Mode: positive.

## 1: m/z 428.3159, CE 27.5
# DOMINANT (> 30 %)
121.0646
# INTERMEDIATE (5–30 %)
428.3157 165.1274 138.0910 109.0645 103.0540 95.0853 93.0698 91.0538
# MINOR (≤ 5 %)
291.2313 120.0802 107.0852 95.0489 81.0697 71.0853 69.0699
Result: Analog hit: FA 18:3 amide of tyramine | [M+H]+ | delta +30.0106 | +CH2O. Formula C27H41NO3, [M+H]+. The formula is firmer than the structure. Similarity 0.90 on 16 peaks.
Fragment ions: m/z 428.3157 precursor; m/z 291.2313 C19H31O2+; m/z 165.1274 C11H17O+; m/z 138.0910 C8H12NO+; m/z 121.0646 C8H9O+; m/z 109.0645 C7H9O+; m/z 107.0852 C8H11+; m/z 103.0540 C8H7+; m/z 95.0853 C7H11+; m/z 95.0489 C6H7O+; m/z 93.0698 C7H9+; m/z 91.0538 C7H7+; m/z 81.0697 C6H9+; m/z 69.0699 C5H9+

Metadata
Organism listed for the study: Triticum aestivum
Mass spectrometer: Q Exactive
Data set: Reference metabolome of Triticum aestivum, several tissues, redundant spectra removed
